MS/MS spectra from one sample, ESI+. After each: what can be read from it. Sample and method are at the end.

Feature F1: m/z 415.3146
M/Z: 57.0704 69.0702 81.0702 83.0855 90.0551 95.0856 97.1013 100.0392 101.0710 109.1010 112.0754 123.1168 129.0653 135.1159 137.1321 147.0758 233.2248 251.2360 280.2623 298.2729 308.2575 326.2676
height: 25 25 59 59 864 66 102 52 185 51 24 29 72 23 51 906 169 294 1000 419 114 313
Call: Ion C22H43N2O5+, likely [M+H]+ of C22H42N2O5; structure open. RT 21.1 min.
Fragment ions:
m/z 81.0702 C6H9+
m/z 83.0855 C6H11+
m/z 90.0551 C3H8NO2+
m/z 95.0856 C7H11+
m/z 97.1013 C7H13+
m/z 100.0392 C4H6NO2+
m/z 101.0710 C4H9N2O+
m/z 109.1010 C8H13+
m/z 129.0653 C5H9N2O2+
m/z 137.1321 C10H17+
m/z 147.0758 C5H11N2O3+
m/z 251.2360 C17H31O+
m/z 280.2623 C18H34NO+
m/z 298.2729 C18H36NO2+
m/z 308.2575 C19H34NO2+
m/z 326.2676 C19H36NO3+ (loss of C3H7NO2)

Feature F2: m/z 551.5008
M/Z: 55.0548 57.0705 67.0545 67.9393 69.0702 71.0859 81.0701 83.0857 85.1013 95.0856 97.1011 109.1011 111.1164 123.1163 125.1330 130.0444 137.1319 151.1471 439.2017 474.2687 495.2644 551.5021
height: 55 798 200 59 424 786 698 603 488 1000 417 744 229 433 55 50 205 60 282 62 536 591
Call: The ion is C35H67O4+. Likely class: Glycerolipids. RT 21.2 min.
Fragment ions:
m/z 55.0548 C4H7+
m/z 57.0705 C4H9+
m/z 67.0545 C5H7+
m/z 69.0702 C5H9+
m/z 71.0859 C5H11+
m/z 81.0701 C6H9+
m/z 83.0857 C6H11+
m/z 85.1013 C6H13+
m/z 95.0856 C7H11+
m/z 97.1011 C7H13+
m/z 109.1011 C8H13+
m/z 111.1164 C8H15+
m/z 123.1163 C9H15+
m/z 125.1330 C9H17+
m/z 137.1319 C10H17+
m/z 151.1471 C11H19+
m/z 551.5021 C35H67O4+ precursor

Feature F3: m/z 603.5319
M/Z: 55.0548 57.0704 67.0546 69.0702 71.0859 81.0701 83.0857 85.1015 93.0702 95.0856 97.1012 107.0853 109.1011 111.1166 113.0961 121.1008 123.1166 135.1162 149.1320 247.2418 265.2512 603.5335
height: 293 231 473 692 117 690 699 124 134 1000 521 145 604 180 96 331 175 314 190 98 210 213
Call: Ion C39H71O4+, likely [M+H-H2O]+ of C39H72O5; structure open. Likely class: Glycerolipids. RT 21.1 min.
Fragment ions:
m/z 55.0548 C4H7+
m/z 57.0704 C4H9+
m/z 67.0546 C5H7+
m/z 69.0702 C5H9+
m/z 71.0859 C5H11+
m/z 81.0701 C6H9+
m/z 83.0857 C6H11+
m/z 85.1015 C6H13+
m/z 93.0702 C7H9+
m/z 95.0856 C7H11+
m/z 97.1012 C7H13+
m/z 107.0853 C8H11+
m/z 109.1011 C8H13+
m/z 111.1166 C8H15+
m/z 113.0961 C7H13O+
m/z 121.1008 C9H13+
m/z 123.1166 C9H15+
m/z 135.1162 C10H15+
m/z 149.1320 C11H17+
m/z 247.2418 C18H31+
m/z 265.2512 C18H33O+
m/z 603.5335 C39H71O4+ precursor

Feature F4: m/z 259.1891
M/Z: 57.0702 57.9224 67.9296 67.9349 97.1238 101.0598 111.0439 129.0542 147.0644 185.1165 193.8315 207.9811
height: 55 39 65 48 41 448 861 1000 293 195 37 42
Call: [M+H]+ of dibutyladipate (C14H26O4); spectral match. CCCCOC(=O)CCCCC(=O)OCCCC. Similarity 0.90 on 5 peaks. RT 21.1 min.
Fragment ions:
m/z 101.0598 C5H9O2+
m/z 111.0439 C6H7O2+
m/z 129.0542 C6H9O3+
m/z 147.0644 C6H11O4+
m/z 185.1165 C10H17O3+ (loss of C4H10O)

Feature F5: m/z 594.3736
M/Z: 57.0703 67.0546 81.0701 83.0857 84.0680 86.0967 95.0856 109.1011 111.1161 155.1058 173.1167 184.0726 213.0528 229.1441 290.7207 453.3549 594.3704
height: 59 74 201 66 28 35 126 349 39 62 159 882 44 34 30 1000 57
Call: The ion is C29H57NO9P+. RT 21.2 min.
Fragment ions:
m/z 57.0703 C4H9+
m/z 67.0546 C5H7+
m/z 81.0701 C6H9+
m/z 83.0857 C6H11+
m/z 95.0856 C7H11+
m/z 109.1011 C8H13+
m/z 155.1058 C9H15O2+
m/z 173.1167 C9H17O3+
m/z 184.0726 C5H15NO4P+
m/z 213.0528 C6H14O6P+
m/z 453.3549 C27H49O5+
m/z 594.3704 C29H57NO9P+ precursor

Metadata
Species: Lentibacter algarum
MS platform: Q Exactive Plus
Preparation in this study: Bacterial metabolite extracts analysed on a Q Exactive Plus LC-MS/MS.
Setting: Wadden Sea isolate
Material: bacterial metabolite extract
Study: microbeMASST submission MPI Bremen
Accession: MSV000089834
